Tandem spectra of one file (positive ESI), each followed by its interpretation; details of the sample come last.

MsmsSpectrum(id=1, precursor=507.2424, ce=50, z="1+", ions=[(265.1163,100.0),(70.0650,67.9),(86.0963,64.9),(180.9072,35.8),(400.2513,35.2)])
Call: The ion is C22H36N4NaO8+. This ion alone may not settle the call. Eluted at 2.0 min.
Annotated peaks: 70.0650: C4H8N+; 86.0963: C5H12N+; 265.1163: C11H18N2NaO4+

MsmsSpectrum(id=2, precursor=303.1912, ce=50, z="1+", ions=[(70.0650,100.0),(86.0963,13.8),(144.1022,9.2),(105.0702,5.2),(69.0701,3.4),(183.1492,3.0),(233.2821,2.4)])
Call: Ion C14H27N2O5+, likely [M+H]+ of C14H26N2O5; structure open. Likely class: Carboxylic acids and derivatives. Eluted at 2.4 min.
Annotated peaks: 70.0650: C4H8N+; 86.0963: C5H12N+; 105.0702: C8H9+; 144.1022: C7H14NO2+

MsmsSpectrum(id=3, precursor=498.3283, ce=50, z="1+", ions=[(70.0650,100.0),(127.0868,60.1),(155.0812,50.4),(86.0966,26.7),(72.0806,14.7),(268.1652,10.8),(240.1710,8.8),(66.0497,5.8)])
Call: The ion is C24H44N5O6+. Eluted at 2.7 min.
Annotated peaks: 70.0650: C4H8N+; 72.0806: C4H10N+; 86.0966: C5H12N+; 127.0868: C6H11N2O+; 155.0812: C7H11N2O2+; 240.1710: C12H22N3O2+; 268.1652: C13H22N3O3+

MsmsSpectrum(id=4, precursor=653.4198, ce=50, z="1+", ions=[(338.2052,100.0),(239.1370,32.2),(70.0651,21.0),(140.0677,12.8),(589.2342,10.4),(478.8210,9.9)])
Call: The ion is C30H58N6NaO8+. Eluted at 3.5 min.
Annotated peaks: 70.0651: C4H8N+; 140.0677: C5H11NNaO2+; 239.1370: C10H20N2NaO3+; 338.2052: C15H29N3NaO4+

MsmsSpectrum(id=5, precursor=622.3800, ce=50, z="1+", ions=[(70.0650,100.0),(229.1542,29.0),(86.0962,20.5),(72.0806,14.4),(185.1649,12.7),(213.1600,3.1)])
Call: Ion C31H52N5O8+; neutral C31H51N5O8, RDBE 9; structure open. Eluted at 4.3 min.
Annotated peaks: 70.0650: C4H8N+; 72.0806: C4H10N+; 86.0962: C5H12N+; 185.1649: C10H21N2O+; 229.1542: C11H21N2O3+

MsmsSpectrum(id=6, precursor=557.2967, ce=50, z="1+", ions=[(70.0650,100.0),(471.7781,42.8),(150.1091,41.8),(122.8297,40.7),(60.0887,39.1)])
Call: Not annotated. Eluted at 4.7 min.

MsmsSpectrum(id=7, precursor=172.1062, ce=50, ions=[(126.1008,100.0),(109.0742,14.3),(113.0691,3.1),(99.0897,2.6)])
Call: No confident match or formula. Eluted at 4.9 min.

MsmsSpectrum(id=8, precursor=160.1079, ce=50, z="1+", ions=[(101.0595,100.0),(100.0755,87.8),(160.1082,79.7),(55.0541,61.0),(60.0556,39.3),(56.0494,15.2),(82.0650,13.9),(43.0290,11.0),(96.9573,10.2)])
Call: Ion C6H14N3O2+, likely [M+H]+ of C6H13N3O2; structure open. Eluted at 5.1 min.
Chance of each structure for C6H13N3O2 [M+H]+: delta-guanidinovaleric acid, N=C(N)NCCCCC(=O)O, p=31%; something else, p=69%
Annotated peaks: 55.0541: C4H7+; 56.0494: C3H6N+; 82.0650: C5H8N+; 100.0755: C5H10NO+; 101.0595: C5H9O2+; 160.1082: C6H14N3O2+ precursor

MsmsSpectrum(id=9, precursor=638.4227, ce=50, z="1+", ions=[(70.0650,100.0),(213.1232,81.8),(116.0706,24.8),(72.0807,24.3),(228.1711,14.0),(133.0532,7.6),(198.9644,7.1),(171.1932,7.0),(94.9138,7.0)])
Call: The ion is C31H56N7O7+. Eluted at 5.4 min.
Annotated peaks: 70.0650: C4H8N+; 72.0807: C4H10N+; 116.0706: C5H10NO2+; 213.1232: C10H17N2O3+; 228.1711: C11H22N3O2+

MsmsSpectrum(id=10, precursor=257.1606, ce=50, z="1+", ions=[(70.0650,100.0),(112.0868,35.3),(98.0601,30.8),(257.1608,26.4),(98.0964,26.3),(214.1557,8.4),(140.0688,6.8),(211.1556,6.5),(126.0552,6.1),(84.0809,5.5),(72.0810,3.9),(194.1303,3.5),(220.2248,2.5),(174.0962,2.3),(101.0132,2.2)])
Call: Ion C11H21N4O3+, likely [M+H]+ of C11H20N4O3; structure open. Eluted at 5.5 min.
Annotated peaks: 70.0650: C4H8N+; 84.0809: C5H10N+; 98.0601: C5H8NO+; 98.0964: C6H12N+; 112.0868: C5H10N3+; 126.0552: C6H8NO2+; 211.1556: C10H19N4O+; 214.1557: C10H20N3O2+; 257.1608: C11H21N4O3+ precursor

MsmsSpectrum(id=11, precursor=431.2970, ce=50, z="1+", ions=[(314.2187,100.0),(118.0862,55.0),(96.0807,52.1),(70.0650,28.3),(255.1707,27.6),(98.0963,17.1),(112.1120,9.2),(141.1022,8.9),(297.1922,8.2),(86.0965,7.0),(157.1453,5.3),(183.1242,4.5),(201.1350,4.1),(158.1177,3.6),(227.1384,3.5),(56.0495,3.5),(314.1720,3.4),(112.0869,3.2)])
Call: Formula only (level 4): C19H38N6O5, [M+H]+. Eluted at 5.8 min.
Annotated peaks: 70.0650: C4H8N+; 86.0965: C5H12N+; 96.0807: C6H10N+; 98.0963: C6H12N+; 112.1120: C7H14N+; 118.0862: C5H12NO2+; 141.1022: C7H13N2O+; 157.1453: C7H17N4+; 183.1242: C8H15N4O+; 201.1350: C8H17N4O2+; 255.1707: C13H23N2O3+; 297.1922: C14H25N4O3+; 314.2187: C14H28N5O3+

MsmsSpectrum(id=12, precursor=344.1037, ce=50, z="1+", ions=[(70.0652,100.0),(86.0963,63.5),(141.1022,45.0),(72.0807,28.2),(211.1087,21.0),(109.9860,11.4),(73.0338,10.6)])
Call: Ion C12H23KN3O4S+, likely [M+K]+ of C12H23N3O4S; structure open. Likely class: Carboxylic acids and derivatives. This ion alone may not settle the call. Eluted at 6.1 min.
Annotated peaks: 70.0652: C4H8N+; 72.0807: C4H10N+; 86.0963: C5H12N+; 141.1022: C7H13N2O+; 211.1087: C10H20KO2+

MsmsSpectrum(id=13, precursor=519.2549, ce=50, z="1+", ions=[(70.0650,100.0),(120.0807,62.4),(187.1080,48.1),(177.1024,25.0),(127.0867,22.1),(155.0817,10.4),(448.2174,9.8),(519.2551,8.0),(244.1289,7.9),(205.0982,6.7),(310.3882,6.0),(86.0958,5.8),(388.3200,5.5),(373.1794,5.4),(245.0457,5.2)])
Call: Ion C24H35N6O7+, likely [M+H]+ of C24H34N6O7; structure open. Eluted at 6.2 min.
Annotated peaks: 70.0650: C4H8N+; 86.0958: C5H12N+; 120.0807: C8H10N+; 127.0867: C6H11N2O+; 155.0817: C7H11N2O2+; 177.1024: C10H13N2O+; 187.1080: C8H15N2O3+; 244.1289: C10H18N3O4+; 448.2174: C21H30N5O6+; 519.2551: C24H35N6O7+ precursor

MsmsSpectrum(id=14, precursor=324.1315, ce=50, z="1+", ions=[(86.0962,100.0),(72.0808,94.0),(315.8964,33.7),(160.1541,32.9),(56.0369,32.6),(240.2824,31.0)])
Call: The ion is C13H23KN3O4+. This ion alone may not settle the call. Eluted at 6.3 min.
Annotated peaks: 72.0808: C4H10N+; 86.0962: C5H12N+

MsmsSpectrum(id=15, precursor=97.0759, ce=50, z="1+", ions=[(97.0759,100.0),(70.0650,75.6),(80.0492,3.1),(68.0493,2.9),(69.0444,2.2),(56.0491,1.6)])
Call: The ion is C5H9N2+. Eluted at 6.5 min.
Chance of each structure for C5H8N2 [M+H]+: 5-ethyl-1H-imidazole, CCc1cnc[nH]1, p=7%; 4,5-dimethyl-1H-imidazole, Cc1nc[nH]c1C, p=4%; something else, p=89%
Annotated peaks: 70.0650: C4H8N+; 80.0492: C5H6N+; 97.0759: C5H9N2+ precursor

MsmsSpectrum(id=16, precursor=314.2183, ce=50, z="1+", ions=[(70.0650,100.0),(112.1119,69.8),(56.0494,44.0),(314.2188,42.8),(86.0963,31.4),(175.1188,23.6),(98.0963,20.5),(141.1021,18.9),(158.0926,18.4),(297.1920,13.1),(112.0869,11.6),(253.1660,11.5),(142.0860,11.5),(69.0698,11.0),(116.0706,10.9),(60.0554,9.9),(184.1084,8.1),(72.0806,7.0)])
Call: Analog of isoleucylarginine (CCC(C)C(N)C(=O)NC(CCCN=C(N)N)C(=O)O); mass difference +26.0157, +C2H2. So [M+H]+ of C14H27N5O3. The link is tentative. Eluted at 6.6 min.
Annotated peaks: 69.0698: C5H9+; 70.0650: C4H8N+; 72.0806: C4H10N+; 86.0963: C5H12N+; 98.0963: C6H12N+; 112.0869: C5H10N3+; 112.1119: C7H14N+; 116.0706: C5H10NO2+; 141.1021: C7H13N2O+; 142.0860: C7H12NO2+; 158.0926: C6H12N3O2+; 175.1188: C6H15N4O2+; 184.1084: C8H14N3O2+; 253.1660: C12H21N4O2+; 314.2188: C14H28N5O3+ precursor

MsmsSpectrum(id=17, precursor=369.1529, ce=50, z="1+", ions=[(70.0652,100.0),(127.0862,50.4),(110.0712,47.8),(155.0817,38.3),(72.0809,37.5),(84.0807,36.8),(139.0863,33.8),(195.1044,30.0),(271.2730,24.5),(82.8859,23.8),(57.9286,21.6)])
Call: Ion C14H26KN4O5+, likely [M+K]+ of C14H26N4O5; structure open. This ion alone may not settle the call. Eluted at 6.6 min.
Annotated peaks: 70.0652: C4H8N+; 72.0809: C4H10N+; 84.0807: C5H10N+; 110.0712: C5H8N3+; 127.0862: C6H11N2O+; 139.0863: C7H11N2O+; 155.0817: C7H11N2O2+

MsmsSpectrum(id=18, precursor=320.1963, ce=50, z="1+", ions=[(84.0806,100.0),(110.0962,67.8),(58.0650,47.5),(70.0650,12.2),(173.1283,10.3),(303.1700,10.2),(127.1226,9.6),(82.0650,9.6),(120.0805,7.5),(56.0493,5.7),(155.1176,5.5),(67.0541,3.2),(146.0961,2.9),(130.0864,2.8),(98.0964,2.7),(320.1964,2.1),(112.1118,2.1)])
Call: Ion C17H26N3O3+, likely [M+H]+ of C17H25N3O3; structure open. Likely class: Carboxylic acids and derivatives. Eluted at 6.6 min.
Annotated peaks: 56.0493: C3H6N+; 58.0650: C3H8N+; 70.0650: C4H8N+; 82.0650: C5H8N+; 84.0806: C5H10N+; 110.0962: C7H12N+; 120.0805: C8H10N+; 127.1226: C7H15N2+; 155.1176: C8H15N2O+; 173.1283: C8H17N2O2+; 303.1700: C17H23N2O3+; 320.1964: C17H26N3O3+ precursor

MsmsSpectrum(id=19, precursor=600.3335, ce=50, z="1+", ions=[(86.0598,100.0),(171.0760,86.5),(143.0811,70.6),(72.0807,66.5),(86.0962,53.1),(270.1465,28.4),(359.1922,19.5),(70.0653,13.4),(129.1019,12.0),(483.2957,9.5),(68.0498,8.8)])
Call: Ion C26H46N7O9+, likely [M+H]+ of C26H45N7O9; structure open. Eluted at 6.7 min.
Annotated peaks: 68.0498: C4H6N+; 70.0653: C4H8N+; 72.0807: C4H10N+; 86.0598: C4H8NO+; 86.0962: C5H12N+; 129.1019: C6H13N2O+; 143.0811: C6H11N2O2+; 171.0760: C7H11N2O3+; 270.1465: C13H16N7+; 359.1922: C15H27N4O6+

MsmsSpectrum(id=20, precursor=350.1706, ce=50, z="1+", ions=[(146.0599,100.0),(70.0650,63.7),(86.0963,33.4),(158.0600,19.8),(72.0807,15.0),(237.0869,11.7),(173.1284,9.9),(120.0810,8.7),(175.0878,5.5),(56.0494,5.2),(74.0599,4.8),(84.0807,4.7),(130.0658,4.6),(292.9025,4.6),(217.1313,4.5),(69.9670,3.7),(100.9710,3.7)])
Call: Tentative composition C17H24N3O5+. Eluted at 6.8 min.
Annotated peaks: 56.0494: C3H6N+; 70.0650: C4H8N+; 72.0807: C4H10N+; 74.0599: C3H8NO+; 84.0807: C5H10N+; 86.0963: C5H12N+; 120.0810: C8H10N+; 130.0658: C9H8N+; 146.0599: C9H8NO+; 158.0600: C10H8NO+; 173.1284: C8H17N2O2+; 237.0869: C11H13N2O4+

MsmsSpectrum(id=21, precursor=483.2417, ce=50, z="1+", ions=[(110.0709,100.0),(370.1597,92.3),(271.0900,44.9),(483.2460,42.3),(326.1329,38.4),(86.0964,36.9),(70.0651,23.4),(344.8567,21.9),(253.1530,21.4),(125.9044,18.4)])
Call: Ion C20H36N4NaO8+, likely [M+Na]+ of C20H36N4O8; structure open. This ion alone may not settle the call. Eluted at 6.8 min.
Annotated peaks: 70.0651: C4H8N+; 86.0964: C5H12N+; 110.0709: C5H8N3+; 253.1530: C11H22N2NaO3+; 271.0900: C9H16N2NaO6+; 483.2460: C20H36N4NaO8+ precursor

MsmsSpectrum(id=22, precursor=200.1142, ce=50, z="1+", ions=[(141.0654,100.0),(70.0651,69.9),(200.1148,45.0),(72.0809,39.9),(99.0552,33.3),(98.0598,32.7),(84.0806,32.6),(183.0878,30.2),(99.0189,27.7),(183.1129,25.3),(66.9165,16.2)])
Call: Ion C7H14N5O2+, likely [M+H]+ of C7H13N5O2; structure open. Eluted at 6.9 min.
Chance of each structure for C7H13N5O2 [M+H]+: 2-[3-(2,5-dioxoimidazolidin-4-yl)propyl]guanidine, NC(N)=NCCCC1NC(=O)NC1=O, p=18%; 2-[(1S)-1-(2,5-dioxoimidazolidin-4-yl)propyl]guanidine, CCC(N=C(N)N)C1NC(=O)NC1=O, p=7%; something else, p=75%
Annotated peaks: 70.0651: C4H8N+; 72.0809: C4H10N+; 84.0806: C5H10N+; 98.0598: C5H8NO+; 99.0189: C3H3N2O2+; 99.0552: C4H7N2O+; 141.0654: C6H9N2O2+; 183.0878: C7H11N4O2+; 200.1148: C7H14N5O2+ precursor

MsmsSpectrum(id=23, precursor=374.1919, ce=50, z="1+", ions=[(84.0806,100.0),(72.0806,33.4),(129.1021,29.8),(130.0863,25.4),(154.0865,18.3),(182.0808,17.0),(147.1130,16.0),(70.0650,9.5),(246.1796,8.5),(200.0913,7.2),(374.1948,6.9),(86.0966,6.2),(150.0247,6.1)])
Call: Ion C16H28N3O7+, likely [M+H]+ of C16H27N3O7; structure open. Eluted at 7.1 min.
Chance of each structure for C16H27N3O7 [M+H]+: CC(C)C(NC(=O)C(=O)CCC(=O)O)C(=O)NC(CCCCN)C(=O)O (in silico), p=16%; something else, p=84%
Annotated peaks: 70.0650: C4H8N+; 72.0806: C4H10N+; 84.0806: C5H10N+; 86.0966: C5H12N+; 129.1021: C6H13N2O+; 130.0863: C6H12NO2+; 147.1130: C6H15N2O2+; 154.0865: C8H12NO2+; 182.0808: C9H12NO3+; 200.0913: C9H14NO4+; 374.1948: C16H28N3O7+ precursor

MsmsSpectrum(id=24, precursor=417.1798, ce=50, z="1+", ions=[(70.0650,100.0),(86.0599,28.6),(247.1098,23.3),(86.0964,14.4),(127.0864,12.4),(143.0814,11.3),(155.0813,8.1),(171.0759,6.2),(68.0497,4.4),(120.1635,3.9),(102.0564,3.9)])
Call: Ion C17H29N4O6S+, likely [M+H]+ of C17H28N4O6S; structure open. Eluted at 7.1 min.
Chance of each structure for C17H28N4O6S [M+H]+: CSCCC(NC(=O)C1CCCN1C(=O)CNC(=O)C1CC(O)CN1)C(=O)O (in silico), p=11%; CSCCC(NC(=O)C1CCCN1C(=O)C1CC(O)CN1C(=O)CN)C(=O)O (in silico), p=4%; something else, p=85%
Annotated peaks: 68.0497: C4H6N+; 70.0650: C4H8N+; 86.0599: C4H8NO+; 86.0964: C5H12N+; 127.0864: C6H11N2O+; 143.0814: C6H11N2O2+; 155.0813: C7H11N2O2+; 171.0759: C7H11N2O3+

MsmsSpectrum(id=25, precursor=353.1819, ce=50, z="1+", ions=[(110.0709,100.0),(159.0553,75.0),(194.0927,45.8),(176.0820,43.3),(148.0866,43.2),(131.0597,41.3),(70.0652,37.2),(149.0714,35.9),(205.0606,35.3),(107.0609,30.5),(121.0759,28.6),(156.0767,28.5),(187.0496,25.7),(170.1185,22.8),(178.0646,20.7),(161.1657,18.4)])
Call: Ion C16H25N4O5+, likely [M+H]+ of C16H24N4O5; structure open. Likely class: Carboxylic acids and derivatives. Eluted at 7.4 min.
Annotated peaks: 70.0652: C4H8N+; 107.0609: C6H7N2+; 110.0709: C5H8N3+; 121.0759: C7H9N2+; 131.0597: C8H7N2+; 148.0866: C8H10N3+; 149.0714: C8H9N2O+; 156.0767: C6H10N3O2+; 159.0553: C9H7N2O+; 161.1657: C8H21N2O+; 176.0820: C9H10N3O+; 178.0646: C13H8N+; 187.0496: C10H7N2O2+; 194.0927: C9H12N3O2+; 205.0606: C10H9N2O3+

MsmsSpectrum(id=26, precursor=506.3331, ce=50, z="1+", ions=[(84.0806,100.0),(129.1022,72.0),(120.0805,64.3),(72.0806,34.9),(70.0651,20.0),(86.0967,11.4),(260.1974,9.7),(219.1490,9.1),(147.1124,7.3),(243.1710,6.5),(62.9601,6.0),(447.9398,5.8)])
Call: Ion C26H44N5O5+, likely [M+H]+ of C26H43N5O5; structure open. Likely class: Polypeptides. Eluted at 7.4 min.
Annotated peaks: 70.0651: C4H8N+; 72.0806: C4H10N+; 84.0806: C5H10N+; 86.0967: C5H12N+; 120.0805: C8H10N+; 129.1022: C6H13N2O+; 147.1124: C6H15N2O2+; 219.1490: C13H19N2O+; 243.1710: C12H23N2O3+; 260.1974: C12H26N3O3+

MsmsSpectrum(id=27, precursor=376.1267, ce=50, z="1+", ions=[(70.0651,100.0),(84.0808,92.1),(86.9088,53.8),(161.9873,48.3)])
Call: Ion C16H23KN3O5+, likely [M+K]+ of C16H23N3O5; structure open. This ion alone may not settle the call. Eluted at 7.5 min.
Annotated peaks: 70.0651: C4H8N+; 84.0808: C5H10N+

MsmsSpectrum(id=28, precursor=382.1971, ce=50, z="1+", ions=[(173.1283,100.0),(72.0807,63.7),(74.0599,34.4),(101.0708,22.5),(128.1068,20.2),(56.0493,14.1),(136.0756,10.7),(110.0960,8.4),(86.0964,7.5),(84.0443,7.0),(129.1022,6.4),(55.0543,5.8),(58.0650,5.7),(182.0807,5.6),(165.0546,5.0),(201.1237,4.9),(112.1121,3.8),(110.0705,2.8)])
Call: Ion C18H28N3O6+, likely [M+H]+ of C18H27N3O6; structure open. Eluted at 7.7 min.
Chance of each structure for C18H27N3O6 [M+H]+: Thr-Val-Tyr, CC(C)C(NC(=O)C(N)C(C)O)C(=O)NC(Cc1ccc(O)cc1)C(=O)O, p=50%; Val-Thr-Tyr, CC(C)C(N)C(=O)NC(C(=O)NC(Cc1ccc(O)cc1)C(=O)O)C(C)O, p=4%; something else, p=46%
Annotated peaks: 55.0543: C4H7+; 56.0493: C3H6N+; 58.0650: C3H8N+; 72.0807: C4H10N+; 74.0599: C3H8NO+; 84.0443: C4H6NO+; 86.0964: C5H12N+; 101.0708: C4H9N2O+; 110.0960: C7H12N+; 128.1068: C7H14NO+; 129.1022: C6H13N2O+; 136.0756: C8H10NO+; 165.0546: C9H9O3+; 173.1283: C8H17N2O2+; 182.0807: C9H12NO3+; 201.1237: C9H17N2O3+

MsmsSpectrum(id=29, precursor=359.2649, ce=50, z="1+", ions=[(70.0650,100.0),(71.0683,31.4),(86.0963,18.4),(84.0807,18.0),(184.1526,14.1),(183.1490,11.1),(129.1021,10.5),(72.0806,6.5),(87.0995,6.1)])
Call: Ion C17H35N4O4+, likely [M+H]+ of C17H34N4O4; structure open. Eluted at 8.0 min.
Annotated peaks: 70.0650: C4H8N+; 72.0806: C4H10N+; 84.0807: C5H10N+; 86.0963: C5H12N+; 129.1021: C6H13N2O+; 183.1490: C10H19N2O+

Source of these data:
Sample origin: Escherichia coli
Instrument: Thermo Orbitrap Exploris 240
Treatment: untreated growth control
Material: culture supernatant
Strain: clinical isolate
Time: 4 h
Study: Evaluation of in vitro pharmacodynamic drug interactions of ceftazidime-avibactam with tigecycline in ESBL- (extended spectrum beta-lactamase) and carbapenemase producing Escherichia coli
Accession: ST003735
